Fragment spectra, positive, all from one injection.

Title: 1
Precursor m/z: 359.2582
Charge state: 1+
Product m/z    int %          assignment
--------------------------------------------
79.0545        81             C6H7+
81.0701        69             C6H9+
91.0543        100            C7H7+
93.0700        91             C7H9+
95.0856        63             C7H11+
105.0700       58             C8H9+
107.0856       39             C8H11+
117.0699       44             C9H9+
119.0857       60             C9H11+
129.0547       34             C6H9O3+
131.0856       61             C10H11+
133.1013       30             C10H13+
145.1014       37
359.2583       50             precursor
Result: The ion is C23H35O3+. Observed at 594 s.

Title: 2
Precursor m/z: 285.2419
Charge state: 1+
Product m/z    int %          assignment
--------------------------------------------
81.0700        16             C6H9+
83.0857        8              C6H11+
85.1013        22             C6H13+
89.0598        5
95.0856        30             C7H11+
97.1012        7              C7H13+
103.0754       5              C5H11O2+
109.1012       16             C8H13+
111.1169       5              C8H15+
123.1168       7              C9H15+
137.1324       3              C10H17+
211.2057       7              C14H27O+
229.2164       11             C14H29O2+
285.2421       100            precursor
Result: The ion is C17H33O3+. Observed at 585 s.

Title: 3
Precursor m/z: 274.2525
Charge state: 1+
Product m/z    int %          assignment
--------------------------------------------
81.0700        32             C6H9+
93.0699        18             C7H9+
95.0855        32             C7H11+
105.0699       34             C8H9+
107.0855       21             C8H11+
109.1012       19             C8H13+
119.0855       32             C9H11+
133.1012       15             C10H13+
138.1277       20             C9H16N+
145.1012       17
147.1168       15             C11H15+
159.1169       13             C12H15+
164.1434       52             C11H18N+
274.2525       100            precursor
Result: The ion is C19H32N+. Observed at 565 s.

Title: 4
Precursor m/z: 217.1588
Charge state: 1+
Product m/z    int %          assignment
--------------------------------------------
79.0545        46             C6H7+
81.0701        46             C6H9+
91.0543        60             C7H7+
93.0700        35             C7H9+
105.0700       40             C8H9+
117.0700       33             C9H9+
119.0857       49             C9H11+
129.0700       42             C10H9+
133.1012       32             C10H13+
143.0857       33             C11H11+
157.1014       34
161.1326       23             C12H17+
199.1482       39             C15H19+
217.1591       100            precursor
Result: The ion is C15H21O+. Observed at 636 s.

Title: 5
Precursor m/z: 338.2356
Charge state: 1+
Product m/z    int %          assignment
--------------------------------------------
81.0700        11             C6H9+
83.0859        4              C6H11+
95.0855        15             C7H11+
97.1011        7              C7H13+
105.9957       8              C2H4NO2S+
109.1010       13             C8H13+
123.1168       6              C9H15+
124.0064       66             C2H6NO3S+
238.2535       11             C16H32N+
320.2255       100            C16H34NO3S+
338.2371       28             precursor
Result: C16H36NO4S+; most likely C16H35NO4S as [M+H]+. No structure assigned. Class: Organic sulfonic acids and derivatives. Observed at 567 s.
Chance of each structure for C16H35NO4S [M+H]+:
  CCCCCCCCCCCCCC(O)C(N)CS(=O)(=O)O (in silico) (14%)
  CCCCCCCCCCCCC(O)CC(N)CS(=O)(=O)O (in silico) (4%)
  other (82%)

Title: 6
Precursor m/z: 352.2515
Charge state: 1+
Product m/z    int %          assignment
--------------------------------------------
81.0701        13             C6H9+
83.0856        6              C6H11+
95.0856        17             C7H11+
97.1012        5              C7H13+
105.9957       12             C2H4NO2S+
109.1012       13             C8H13+
123.1168       5              C9H15+
124.0063       72             C2H6NO3S+
252.2686       14             C17H34N+
334.2409       100            C17H36NO3S+
352.2527       27             precursor
Result: C17H38NO4S+; most likely C17H37NO4S as [M+H]+. No structure assigned. Class: Organic sulfonic acids and derivatives. Observed at 586 s.
Chance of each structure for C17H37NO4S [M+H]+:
  Capnine, CC(C)CCCCCCCCCCCC(O)C(N)CS(=O)(=O)O (30%)
  CCCCCCCCCCCCCCC(O)C(N)CS(=O)(=O)O (in silico) (8%)
  other (62%)

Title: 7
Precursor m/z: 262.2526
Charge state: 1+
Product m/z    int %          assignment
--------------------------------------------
81.0701        15             C6H9+
93.0699        12             C7H9+
95.0856        18             C7H11+
105.0700       15             C8H9+
107.0856       21             C8H11+
109.1013       7              C8H13+
119.0856       16             C9H11+
121.1012       13             C9H13+
124.1122       11             C8H14N+
133.1012       7              C10H13+
138.1277       5              C9H16N+
149.1325       8              C11H17+
245.2264       8              C18H29+
262.2528       100            precursor
Result: The ion is C18H32N+. Observed at 566 s.

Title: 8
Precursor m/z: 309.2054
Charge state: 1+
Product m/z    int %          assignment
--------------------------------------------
85.0286        88             C4H5O2+
87.0442        13             C4H7O2+
115.0391       85             C5H7O3+
133.0648       11             C9H9O+
161.0966       11             C11H13O+
165.0548       10             C9H9O3+
165.0914       15             C10H13O2+
175.1119       31             C12H15O+
193.1223       16             C12H17O2+
203.1068       14
221.1176       100            C13H17O3+
253.1435       19             C14H21O4+
291.1953       16             C18H27O3+
309.2072       15             precursor
Result: The ion is C18H29O4+. Observed at 618 s.

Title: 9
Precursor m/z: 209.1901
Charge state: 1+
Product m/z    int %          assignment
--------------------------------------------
81.0701        4              C6H9+
83.0856        3              C6H11+
85.1013        11             C6H13+
93.0700        6              C7H9+
95.0856        23             C7H11+
97.0649        7              C6H9O+
107.0857       7              C8H11+
109.1012       3              C8H13+
111.0805       40             C7H11O+
113.0961       12             C7H13O+
121.1014       3              C9H13+
135.1167       3              C10H15+
153.1277       3              C10H17O+
209.1902       100            precursor
Result: The ion is C14H25O+. Observed at 643 s.

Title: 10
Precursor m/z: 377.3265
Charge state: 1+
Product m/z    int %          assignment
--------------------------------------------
81.0701        5              C6H9+
83.0857        5              C6H11+
85.1014        38             C6H13+
89.0599        100
107.0706       4              C4H11O3+
117.0913       5              C6H13O2+
125.1327       5              C9H17+
133.0859       56
151.0967       13             C6H15O4+
171.1174       12
177.1130       11
185.1897       5              C12H25O+
195.1231       53             C8H19O5+
377.3225       22             precursor
Result: The ion is C21H45O5+. Class: Organooxygen compounds. Observed at 654 s.

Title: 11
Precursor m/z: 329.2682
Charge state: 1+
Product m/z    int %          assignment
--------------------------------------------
81.0701        53             C6H9+
93.0697        62             C7H9+
95.0858        66             C7H11+
97.0650        37             C6H9O+
97.1011        41             C7H13+
107.0855       58             C8H11+
109.1014       39             C8H13+
121.1011       100            C9H13+
135.1169       61             C10H15+
219.2111       84             C16H27+
237.2215       54             C16H29O+
283.1689       52
311.1640       43
311.2576       69             C19H35O3+
Result: The ion is C19H37O4+. Class: Glycerolipids. Observed at 581 s.

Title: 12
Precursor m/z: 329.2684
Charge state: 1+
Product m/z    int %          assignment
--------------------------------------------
81.0701        72             C6H9+
83.0857        52             C6H11+
93.0700        32             C7H9+
95.0856        59             C7H11+
97.1013        43             C7H13+
107.0856       33             C8H11+
109.1013       31             C8H13+
121.1013       100            C9H13+
123.1169       31             C9H15+
135.1169       80             C10H15+
149.1327       36             C11H17+
219.2111       80             C16H27+
237.2215       69             C16H29O+
311.2577       69             C19H35O3+
Result: C19H37O4+; most likely C19H36O4 as [M+H]+. No structure assigned. Class: Glycerolipids. Observed at 607 s.

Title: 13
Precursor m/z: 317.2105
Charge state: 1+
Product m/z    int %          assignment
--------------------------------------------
95.0856        23             C7H11+
105.0699       30             C8H9+
107.0856       44             C8H11+
109.1012       87             C8H13+
119.0857       69             C9H11+
133.1013       24             C10H13+
137.0962       80             C9H13O+
151.0757       46             C9H11O2+
157.1017       24
189.1277       24             C13H17O+
207.1377       22             C13H19O2+
271.1694       37             C18H23O2+
299.1635       32
317.2112       100            precursor
Result: The ion is C20H29O3+. Observed at 570 s.

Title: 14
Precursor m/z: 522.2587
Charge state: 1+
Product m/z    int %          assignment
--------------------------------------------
79.0545        7              C6H7+
95.0856        9              C7H11+
104.1071       100            C5H14NO+
107.0856       7              C8H11+
119.0861       15             C9H11+
120.9663       52
131.0856       7              C10H11+
132.1023       23             C6H14NO2+
164.0086       32             C2H8NNaO4P+
184.0731       14
381.2388       20
479.2192       42
486.2838       36
522.2594       25             precursor
Result: The ion is C25H42NNaO7P+. Class: Glycerophospholipids. Observed at 581 s.

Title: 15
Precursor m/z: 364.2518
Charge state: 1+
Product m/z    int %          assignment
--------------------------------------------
82.0653        15             C5H8N+
93.0701        6              C7H9+
95.0858        5              C7H11+
96.0808        7              C6H10N+
97.1013        5              C7H13+
124.0066       7              C2H6NO3S+
138.0224       7              C3H8NO3S+
150.0220       16             C4H8NO3S+
264.2685       68             C18H34N+
346.2417       100            C18H36NO3S+
Result: C18H38NO4S+; most likely C18H37NO4S as [M+H]+. No structure assigned. Observed at 601 s.
Chance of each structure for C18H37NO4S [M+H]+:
  CCCCCCCCCCCCCC=CC(O)C(N)CS(=O)(=O)O (in silico) (20%)
  other (80%)

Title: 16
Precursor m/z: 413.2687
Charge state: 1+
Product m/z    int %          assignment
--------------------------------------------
95.0493        69             C6H7O+
107.0857       34             C8H11+
119.0855       29             C9H11+
121.1013       29             C9H13+
123.0805       86             C8H11O+
145.1015       67
151.0754       69             C9H11O2+
161.0958       40             C11H13O+
173.0964       64             C12H13O+
179.1070       31             C11H15O2+
205.1229       77             C13H17O2+
207.1383       67             C13H19O2+
209.1542       32             C13H21O2+
381.2435       100            C25H33O3+
Result: The ion is C26H37O4+. Observed at 602 s.

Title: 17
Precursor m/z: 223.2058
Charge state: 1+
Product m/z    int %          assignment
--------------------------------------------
81.0701        9              C6H9+
85.1014        9              C6H13+
95.0856        17             C7H11+
97.0649        5              C6H9O+
107.0856       9              C8H11+
109.1013       20             C8H13+
111.0806       7              C7H11O+
113.0962       10             C7H13O+
121.1013       14             C9H13+
125.0962       7              C8H13O+
129.1275       5              C8H17O+
167.1433       13             C11H19O+
205.1955       8              C15H25+
223.2060       100            precursor
Result: The ion is C15H27O+. Observed at 650 s.

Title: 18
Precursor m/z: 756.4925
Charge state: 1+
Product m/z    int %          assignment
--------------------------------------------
81.0701        9              C6H9+
85.1014        7              C6H13+
95.0856        15             C7H11+
109.1014       7              C8H13+
121.1013       7              C9H13+
123.1169       6              C9H15+
149.0961       7              C10H13O+
203.1433       9              C14H19O+
211.2061       13             C14H27O+
285.2422       100            C17H33O3+
495.4409       41             C31H59O4+
511.2586       11             C23H43O10S+
664.4302       6
756.4861       8              precursor
Result: Fragments are those of a sulfoquinovosyldiacylglycerol. Mass fits SQDG 14:0_14:0, C37H70O12S, as [M+NH4]+. Observed at 644 s.

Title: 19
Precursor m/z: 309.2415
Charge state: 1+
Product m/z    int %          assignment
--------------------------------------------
79.0544        13             C6H7+
81.0700        46             C6H9+
83.0857        17             C6H11+
93.0700        25             C7H9+
95.0856        58             C7H11+
107.0857       14             C8H11+
109.1013       36             C8H13+
119.0857       13             C9H11+
121.1011       12             C9H13+
123.1169       12             C9H15+
133.1014       13             C10H13+
135.1167       15             C10H15+
147.1166       11             C11H15+
309.2414       100            precursor
Result: The ion is C19H33O3+. Possibly formed in the source. Observed at 574 s.

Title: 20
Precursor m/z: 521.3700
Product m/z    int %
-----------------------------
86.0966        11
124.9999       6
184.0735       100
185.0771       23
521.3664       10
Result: Unassigned. Observed at 597 s.

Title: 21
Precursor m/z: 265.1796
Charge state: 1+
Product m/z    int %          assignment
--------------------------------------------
81.0701        7              C6H9+
93.0701        7              C7H9+
95.0856        12             C7H11+
109.1013       50             C8H13+
119.0857       8              C9H11+
123.1169       16             C9H15+
133.1012       8              C10H13+
151.0758       14             C9H11O2+
163.0754       6              C10H11O2+
177.0910       11             C11H13O2+
187.1490       11             C14H19+
189.1640       7              C14H21+
215.1435       11             C15H19O+
233.1539       100            C15H21O2+
Result: C16H25O3+; most likely C16H24O3 as [M+H]+. No structure assigned. Observed at 624 s.

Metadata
Source given for the study: environmental samples
Mass spectrometer: Q Exactive
Method: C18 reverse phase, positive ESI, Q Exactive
Material: seawater dissolved organic matter
Extract: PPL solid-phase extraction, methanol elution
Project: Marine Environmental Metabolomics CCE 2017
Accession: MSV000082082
